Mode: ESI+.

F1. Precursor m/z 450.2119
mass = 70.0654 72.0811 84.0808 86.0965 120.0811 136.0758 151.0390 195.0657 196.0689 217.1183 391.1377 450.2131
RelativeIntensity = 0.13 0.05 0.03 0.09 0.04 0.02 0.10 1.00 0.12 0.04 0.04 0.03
assignment = - - - - - - [C8H7O3+] [C10H11O4+] - - - [C23H32NO8+ precursor]
Annotation?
Composition C23H32NO8+; not identified further. Estimated probability 0.95. tR 138 s.
Ranked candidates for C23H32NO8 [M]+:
- COc1cc(C(O)C(CO)Oc2ccc(C(=O)OCC[N+](C)(C)C)cc2OC)ccc1O (in silico): 0.17
- none of these: 0.83

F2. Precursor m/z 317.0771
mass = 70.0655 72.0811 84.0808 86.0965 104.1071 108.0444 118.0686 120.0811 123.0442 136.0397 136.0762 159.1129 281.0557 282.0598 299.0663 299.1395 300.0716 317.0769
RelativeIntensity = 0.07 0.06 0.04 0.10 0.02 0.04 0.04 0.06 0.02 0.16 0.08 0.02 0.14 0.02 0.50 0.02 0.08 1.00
assignment = - - - - - [C6H6NO+] - - [C7H7O2+] [C7H6NO2+] - - [C15H9N2O4+] - [C15H11N2O5+] - - [C15H13N2O6+ precursor]
Which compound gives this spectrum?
Ion C15H13N2O6+, likely [M+H]+ of C15H12N2O6; structure open. Class: Benzene and substituted derivatives. Estimated probability 0.94. tR 138 s.

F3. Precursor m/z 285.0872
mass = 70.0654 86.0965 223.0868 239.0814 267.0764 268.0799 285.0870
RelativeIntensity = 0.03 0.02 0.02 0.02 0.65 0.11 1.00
assignment = - - - - [C15H11N2O3+] - [C15H13N2O4+ precursor]
Which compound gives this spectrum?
Ion C15H13N2O4+, likely [M+H]+ of C15H12N2O4; structure open. Estimated probability 0.83. tR 139 s.
Ranked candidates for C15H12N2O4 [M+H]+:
- Griseoluteic acid, COc1ccc(CO)c2nc3cccc(C(=O)O)c3nc12: 0.14
- 5-(2-hydroxyacetyl)-5,10-dihydrophenazine-1-carboxylic acid, O=C(O)c1cccc2c1Nc1ccccc1N2C(=O)CO: 0.04
- none of these: 0.82

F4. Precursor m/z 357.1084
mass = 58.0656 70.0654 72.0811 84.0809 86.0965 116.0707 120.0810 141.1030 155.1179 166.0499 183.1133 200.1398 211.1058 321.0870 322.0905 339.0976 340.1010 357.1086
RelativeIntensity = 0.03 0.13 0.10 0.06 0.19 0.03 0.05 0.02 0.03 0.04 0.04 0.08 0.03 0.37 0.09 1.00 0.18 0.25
assignment = - [C4H8N+] [C4H10N+] [C5H10N+] - - [C8H10N+] - - [C8H8NO3+] - - - [C18H13N2O4+] - [C18H15N2O5+] - [C18H17N2O6+ precursor]
Annotation?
Ion C18H17N2O6+, likely [M+H]+ of C18H16N2O6; structure open. Estimated probability 0.81. tR 146 s.

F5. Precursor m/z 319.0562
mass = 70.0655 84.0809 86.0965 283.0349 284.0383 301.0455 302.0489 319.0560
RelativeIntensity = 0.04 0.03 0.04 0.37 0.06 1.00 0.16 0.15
assignment = - - - - - [C14H9N2O6+] - [C14H11N2O7+ precursor]
Annotation?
Ion C14H11N2O7+, likely [M+H]+ of C14H10N2O7; structure open. Estimated probability 0.97. tR 147 s.
Ranked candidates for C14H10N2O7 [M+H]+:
- O=C(O)c1cc(N=Nc2cc(C(=O)O)c(O)cc2O)ccc1O (in silico): 0.06
- O=C(O)c1cc(N=Nc2ccc(O)c(C(=O)O)c2O)ccc1O (in silico): 0.03
- Nc1c(O)cc(N=C2C(=O)C=CC=C2C(=O)O)c(O)c1C(=O)O: 0.03
- none of these: 0.88

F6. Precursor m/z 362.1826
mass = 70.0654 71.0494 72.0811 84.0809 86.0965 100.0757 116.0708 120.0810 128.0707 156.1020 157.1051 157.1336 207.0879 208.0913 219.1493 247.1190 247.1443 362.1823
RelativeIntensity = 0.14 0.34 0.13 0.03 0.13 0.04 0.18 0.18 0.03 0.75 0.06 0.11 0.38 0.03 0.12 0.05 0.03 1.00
assignment = [C4H8N+] [C4H7O+] [C4H10N+] [C5H10N+] [C5H12N+] [C5H10NO+] [C5H10NO2+] [C8H10N+] - [C8H14NO2+] - [C8H17N2O+] [C9H11N4O2+] - [C13H19N2O+] [C12H15N4O2+] [C14H19N2O2+] [C17H24N5O4+ precursor]
Annotation?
Ion C17H24N5O4+, likely [M+H]+ of C17H23N5O4; structure open. Estimated probability 0.82. tR 150 s.
Ranked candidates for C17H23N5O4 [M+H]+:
- COc1cc2c(N)nc(NCCCNC(=O)C3CCCO3)nc2cc1O: 0.45
- COc1cc2nc(NCCCNC(=O)C3CCCO3)nc(N)c2cc1O (in silico): 0.04
- none of these: 0.51

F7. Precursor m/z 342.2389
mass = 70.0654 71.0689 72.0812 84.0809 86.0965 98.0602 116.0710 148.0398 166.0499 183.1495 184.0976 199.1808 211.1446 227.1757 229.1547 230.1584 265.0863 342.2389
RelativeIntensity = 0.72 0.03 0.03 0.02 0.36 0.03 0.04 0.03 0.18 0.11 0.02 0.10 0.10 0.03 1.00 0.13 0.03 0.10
assignment = [C4H8N+] - [C4H10N+] [C5H10N+] [C5H12N+] [C5H8NO+] [C5H10NO2+] - - [C10H19N2O+] - - [C11H19N2O2+] - [C11H21N2O3+] - - [C17H32N3O4+ precursor]
What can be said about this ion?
Neutral formula C17H31N3O4 ([M+H]+); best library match diprotin A, SMILES CCC(C)C(N)C(=O)N1CCCC1C(=O)NC(C(=O)O)C(C)CC. A positional isomer or stereoisomer could give the same spectrum. Belongs to Organic acids and derivatives > Carboxylic acids and derivatives. tR 152 s.

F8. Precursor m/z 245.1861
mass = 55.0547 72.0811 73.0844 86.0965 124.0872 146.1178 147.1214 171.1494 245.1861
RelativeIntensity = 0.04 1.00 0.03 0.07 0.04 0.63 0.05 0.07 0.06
assignment = [C4H7+] [C4H10N+] - [C5H12N+] - [C7H16NO2+] - - [C12H25N2O3+ precursor]
What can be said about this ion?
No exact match. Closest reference: Valylproline, CC(C)C(N)C(=O)N1CCCC1C(=O)O ([M+H]+ 215.1390), shifted by +30.0470 (+C2H6). Ion C12H25N2O3+, neutral C12H24N2O3. Treat the relationship as a lead only. tR 153 s.

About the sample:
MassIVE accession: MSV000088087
